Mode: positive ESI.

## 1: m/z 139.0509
79.021 <7>
93.045 <98> [C5H5N2+ loss of CH2O2]
94.047 <3>
95.061 <12> [C5H7N2+ loss of CO2]
97.040 <4> [C4H5N2O+ loss of C2H2O]
120.039 <3>
121.040 <100> [C6H5N2O+ loss of H2O]
122.042 <4>
139.050 <34>
Assignment: [M+H]+, C6H6N2O2, O=C(O)C=Cc1c[nH]cn1, Urocanic acid [level 2]. Class: Azoles. Observed at 0.4 min.

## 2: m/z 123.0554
78.033 <14> [C5H4N+ loss of CH3NO]
80.050 <51> [C5H6N+ loss of HNCO]
95.050 <5>
96.046 <13> [C5H6NO+ loss of HCN]
97.050 <3>
97.961 <2>
105.045 <3> [C6H5N2+ loss of H2O]
105.070 <2>
106.025 <2>
123.055 <100> [C6H7N2O+ (precursor)]
Assignment: The ion is C6H7N2O+. Class: Pyridines and derivatives. (p = 1.00). Observed at 0.5 min.

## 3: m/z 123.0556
78.034 <19> [C5H4N+ loss of CH3NO]
80.050 <62> [C5H6N+ loss of HNCO]
81.050 <2>
94.049 <2>
95.049 <7>
96.045 <17> [C5H6NO+ loss of HCN]
105.045 <9> [C6H5N2+ loss of H2O]
106.029 <3> [C6H4NO+ loss of NH3]
123.055 <100> [C6H7N2O+ (precursor)]
Assignment: The ion is C6H7N2O+. Class: Pyridines and derivatives. (p = 1.00). Observed at 0.5 min.

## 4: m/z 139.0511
79.022 <37>
93.045 <89> [C5H5N2+ loss of CH2O2]
94.049 <4>
95.061 <13> [C5H7N2+ loss of CO2]
97.041 <3> [C4H5N2O+ loss of C2H2O]
111.040 <4>
120.038 <6>
121.040 <100> [C6H5N2O+ loss of H2O]
122.044 <4>
139.050 <37> [C6H7N2O2+ (precursor)]
Assignment: [M+H]+ of Urocanic acid (C6H6N2O2); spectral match. O=C(O)C=Cc1c[nH]cn1. Class: Organoheterocyclic compounds / Azoles. Observed at 0.5 min.

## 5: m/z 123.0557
78.034 <16> [C5H4N+ loss of CH3NO]
80.050 <58> [C5H6N+ loss of HNCO]
81.055 <6>
95.048 <4>
96.002 <3>
96.044 <18> [C5H6NO+ loss of HCN]
105.044 <2>
106.032 <5>
123.055 <100> [C6H7N2O+ (precursor)]
Assignment: The ion is C6H7N2O+. Class: Pyridines and derivatives. (p = 1.00). Observed at 0.5 min.

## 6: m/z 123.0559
78.033 <5> [C5H4N+ loss of CH3NO]
80.049 <68> [C5H6N+ loss of HNCO]
96.044 <23> [C5H6NO+ loss of HCN]
105.043 <4> [C6H5N2+ loss of H2O]
106.027 <4> [C6H4NO+ loss of NH3]
111.034 <3>
123.055 <100> [C6H7N2O+ (precursor)]
Assignment: [M+H]+ of C6H6N2O: Nicotinamide, NC(=O)c1cccnc1. Class: Pyridines and derivatives. (p = 0.91). Observed at 0.5 min.
Structure candidates for C6H6N2O [M+H]+, most likely first: Nicotinamide, NC(=O)c1cccnc1 (91%); not listed (9%)

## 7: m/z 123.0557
78.033 <10> [C5H4N+ loss of CH3NO]
80.050 <86> [C5H6N+ loss of HNCO]
96.044 <13> [C5H6NO+ loss of HCN]
106.031 <4>
123.055 <100> [C6H7N2O+ (precursor)]
Assignment: [M+H]+ of C6H6N2O: Nicotinamide, NC(=O)c1cccnc1. Class: Pyridines and derivatives. (p = 0.90). Observed at 0.6 min.
Structure candidates for C6H6N2O [M+H]+, most likely first: Nicotinamide, NC(=O)c1cccnc1 (90%); not listed (10%)

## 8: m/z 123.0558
78.034 <11> [C5H4N+ loss of CH3NO]
80.049 <74> [C5H6N+ loss of HNCO]
81.050 <3>
96.043 <17> [C5H6NO+ loss of HCN]
105.043 <4> [C6H5N2+ loss of H2O]
106.027 <5>
123.054 <100> [C6H7N2O+ (precursor)]
Assignment: [M+H]+ of C6H6N2O: Nicotinamide, NC(=O)c1cccnc1. Class: Pyridines and derivatives. (p = 0.91). Observed at 0.6 min.
Structure candidates for C6H6N2O [M+H]+, most likely first: Nicotinamide, NC(=O)c1cccnc1 (91%); not listed (9%)

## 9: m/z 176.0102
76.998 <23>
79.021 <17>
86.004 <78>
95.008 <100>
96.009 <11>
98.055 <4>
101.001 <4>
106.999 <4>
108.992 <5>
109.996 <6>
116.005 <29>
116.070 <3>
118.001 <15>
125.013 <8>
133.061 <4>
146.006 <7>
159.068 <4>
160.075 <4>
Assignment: No annotation. Observed at 0.7 min.

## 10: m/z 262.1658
79.021 <31>
84.081 <29> [C5H10N+ loss of C7H14O5]
85.028 <100> [C4H5O2+ loss of C8H19NO3]
86.097 <22> [C5H12N+ loss of C7H12O5]
91.054 <20> [C7H7+ loss of C5H17NO5]
95.048 <32> [C6H7O+ loss of C6H17NO4]
119.049 <12> [C8H7O+ loss of C4H17NO4]
123.045 <19> [C7H7O2+ loss of C5H17NO3]
131.055 <21>
134.080 <12> [C5H12NO3+ loss of C7H12O2]
136.077 <16> [C8H10NO+ loss of C4H14O4]
137.045 <34> [C4H9O5+ loss of C8H15N]
137.078 <16>
172.962 <19>
184.018 <12>
185.084 <14>
191.157 <13>
262.166 <13> [C12H24NO5+ (precursor)]
Assignment: [M+H]+ of CAR 5:0;O, C12H23NO5 (rule-based lipid annotation). Observed at 0.7 min.

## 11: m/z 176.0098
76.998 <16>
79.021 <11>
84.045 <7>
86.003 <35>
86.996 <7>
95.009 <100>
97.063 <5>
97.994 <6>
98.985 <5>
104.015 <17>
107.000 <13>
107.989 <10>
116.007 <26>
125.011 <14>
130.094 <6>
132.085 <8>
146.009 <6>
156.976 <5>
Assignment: Unassigned. Observed at 0.7 min.

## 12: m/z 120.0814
77.039 <5> [C6H5+ loss of C2H5N]
91.054 <15> [C7H7+ loss of CH3N]
93.071 <10> [C7H9+ loss of HCN]
95.049 <8>
103.054 <100> [C8H7+ loss of NH3]
104.059 <4>
105.044 <30>
120.081 <94> [C8H10N+ (precursor)]
Assignment: The ion is C8H10N+. (p = 1.00). Observed at 0.7 min.

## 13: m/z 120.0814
77.039 <3>
91.054 <21> [C7H7+ loss of CH3N]
93.070 <12> [C7H9+ loss of HCN]
103.054 <100> [C8H7+ loss of NH3]
104.057 <4>
105.045 <27>
118.066 <5>
120.081 <85> [C8H10N+ (precursor)]
Assignment: The ion is C8H10N+. (p = 1.00). Observed at 0.7 min.

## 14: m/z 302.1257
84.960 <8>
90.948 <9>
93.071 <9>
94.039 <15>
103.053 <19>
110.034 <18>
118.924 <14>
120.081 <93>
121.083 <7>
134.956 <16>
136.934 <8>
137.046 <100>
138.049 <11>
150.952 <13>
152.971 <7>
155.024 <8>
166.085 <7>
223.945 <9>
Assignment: No confident match or formula. Observed at 0.8 min.

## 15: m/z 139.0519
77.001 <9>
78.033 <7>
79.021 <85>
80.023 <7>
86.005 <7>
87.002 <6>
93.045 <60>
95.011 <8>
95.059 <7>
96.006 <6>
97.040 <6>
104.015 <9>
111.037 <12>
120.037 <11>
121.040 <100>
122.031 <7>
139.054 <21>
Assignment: Unassigned. Observed at 0.9 min.

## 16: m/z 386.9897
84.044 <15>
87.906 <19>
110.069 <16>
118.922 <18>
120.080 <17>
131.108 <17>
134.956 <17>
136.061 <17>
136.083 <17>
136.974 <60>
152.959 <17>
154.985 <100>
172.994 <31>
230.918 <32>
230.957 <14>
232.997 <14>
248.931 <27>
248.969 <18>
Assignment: Not annotated. Observed at 1.0 min.

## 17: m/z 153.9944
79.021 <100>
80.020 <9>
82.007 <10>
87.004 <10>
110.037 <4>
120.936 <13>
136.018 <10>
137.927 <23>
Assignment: No confident match or formula. Observed at 1.0 min.

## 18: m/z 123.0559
78.034 <17> [C5H4N+ loss of CH3NO]
80.049 <92> [C5H6N+ loss of HNCO]
96.045 <17> [C5H6NO+ loss of HCN]
123.056 <100> [C6H7N2O+ (precursor)]
Assignment: [M+H]+ of C6H6N2O: Nicotinamide, NC(=O)c1cccnc1. Class: Pyridines and derivatives. (p = 0.91). Observed at 1.1 min.
Structure candidates for C6H6N2O [M+H]+, most likely first: Nicotinamide, NC(=O)c1cccnc1 (91%); not listed (9%)

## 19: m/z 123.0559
78.034 <10> [C5H4N+ loss of CH3NO]
80.049 <84> [C5H6N+ loss of HNCO]
81.051 <3>
96.045 <15> [C5H6NO+ loss of HCN]
123.055 <100> [C6H7N2O+ (precursor)]
Assignment: [M+H]+ of C6H6N2O: Nicotinamide, NC(=O)c1cccnc1. Class: Pyridines and derivatives. (p = 0.90). Observed at 1.1 min.
Structure candidates for C6H6N2O [M+H]+, most likely first: Nicotinamide, NC(=O)c1cccnc1 (90%); not listed (10%)

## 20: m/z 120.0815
77.038 <8> [C6H5+ loss of C2H5N]
80.050 <9> [C5H6N+ loss of C3H4]
91.054 <18> [C7H7+ loss of CH3N]
93.068 <7> [C7H9+ loss of HCN]
96.998 <11>
103.055 <62> [C8H7+ loss of NH3]
105.043 <25>
120.081 <100> [C8H10N+ (precursor)]
Assignment: The ion is C8H10N+. (p = 1.00). Observed at 1.1 min.

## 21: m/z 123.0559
78.034 <20> [C5H4N+ loss of CH3NO]
80.049 <96> [C5H6N+ loss of HNCO]
96.045 <17> [C5H6NO+ loss of HCN]
123.056 <100> [C6H7N2O+ (precursor)]
Assignment: [M+H]+ of C6H6N2O: Nicotinamide, NC(=O)c1cccnc1. Class: Pyridines and derivatives. (p = 0.91). Observed at 1.1 min.
Structure candidates for C6H6N2O [M+H]+, most likely first: Nicotinamide, NC(=O)c1cccnc1 (91%); not listed (9%)

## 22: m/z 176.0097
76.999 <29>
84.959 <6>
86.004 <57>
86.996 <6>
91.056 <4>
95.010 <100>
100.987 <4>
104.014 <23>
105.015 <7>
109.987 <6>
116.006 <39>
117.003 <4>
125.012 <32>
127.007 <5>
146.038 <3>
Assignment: Not annotated. Observed at 1.1 min.

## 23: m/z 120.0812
77.038 <10> [C6H5+ loss of C2H5N]
83.009 <15>
91.053 <7> [C7H7+ loss of CH3N]
93.064 <9>
96.045 <7>
103.053 <100> [C8H7+ loss of NH3]
105.047 <21>
120.081 <97> [C8H10N+ (precursor)]
Assignment: The ion is C8H10N+. (p = 1.00). Observed at 1.1 min.

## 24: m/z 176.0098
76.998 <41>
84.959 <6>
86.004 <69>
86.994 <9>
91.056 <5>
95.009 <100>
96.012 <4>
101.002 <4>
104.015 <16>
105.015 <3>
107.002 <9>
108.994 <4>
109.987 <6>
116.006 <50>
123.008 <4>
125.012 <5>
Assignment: Unknown. Observed at 1.2 min.

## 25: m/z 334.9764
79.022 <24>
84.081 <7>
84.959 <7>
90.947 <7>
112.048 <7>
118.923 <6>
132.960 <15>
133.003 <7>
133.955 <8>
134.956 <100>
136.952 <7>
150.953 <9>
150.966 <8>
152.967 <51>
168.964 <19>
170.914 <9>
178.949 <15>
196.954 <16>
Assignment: No annotation. Observed at 1.2 min.

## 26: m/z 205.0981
84.961 <43>
86.003 <14>
91.055 <19> [C7H7+ loss of C4H6N2O2]
115.054 <24> [C9H7+ loss of C2H6N2O2]
117.066 <12> [C4H9N2O2+ loss of C7H4]
118.066 <100> [C8H8N+ loss of C3H5NO2]
130.068 <22>
132.081 <23> [C9H10N+ loss of C2H3NO2]
134.980 <11>
142.069 <8>
143.073 <29>
144.081 <27> [C10H10N+ loss of CH3NO2]
146.060 <61> [C9H8NO+ loss of C2H5NO]
155.060 <9>
159.092 <32> [C10H11N2+ loss of CH2O2]
161.008 <7>
170.061 <16> [C11H8NO+ loss of H2O + NH3]
188.072 <55> [C11H10NO2+ loss of NH3]
Assignment: Formula C11H12N2O2, ion [M+H]+. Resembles Tryptophan (NC(Cc1c[nH]c2ccccc12)C(=O)O) but not peak for peak; possibly an isomer. Belongs to Indoles and derivatives. Observed at 1.5 min.

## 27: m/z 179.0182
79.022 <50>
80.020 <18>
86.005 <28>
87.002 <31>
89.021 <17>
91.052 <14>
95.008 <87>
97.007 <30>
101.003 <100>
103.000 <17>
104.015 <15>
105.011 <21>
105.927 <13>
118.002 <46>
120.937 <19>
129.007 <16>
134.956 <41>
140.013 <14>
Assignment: Unassigned. Observed at 1.5 min.

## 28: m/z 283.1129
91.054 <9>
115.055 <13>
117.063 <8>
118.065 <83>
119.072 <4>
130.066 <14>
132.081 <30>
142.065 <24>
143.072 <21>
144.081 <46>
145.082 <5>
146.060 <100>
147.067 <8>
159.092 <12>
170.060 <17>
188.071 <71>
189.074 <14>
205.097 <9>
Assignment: Unassigned. Observed at 1.6 min.

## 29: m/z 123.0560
78.034 <22> [C5H4N+ loss of CH3NO]
80.049 <86> [C5H6N+ loss of HNCO]
81.053 <6>
96.044 <10> [C5H6NO+ loss of HCN]
106.027 <3>
123.056 <100> [C6H7N2O+ (precursor)]
Assignment: [M+H]+ of C6H6N2O: Nicotinamide, NC(=O)c1cccnc1. Class: Pyridines and derivatives. (p = 0.91). Observed at 1.6 min.
Structure candidates for C6H6N2O [M+H]+, most likely first: Nicotinamide, NC(=O)c1cccnc1 (91%); not listed (9%)

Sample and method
MS platform: maXis
Sample: method: aqueous extract; run type: pooled QC
Project: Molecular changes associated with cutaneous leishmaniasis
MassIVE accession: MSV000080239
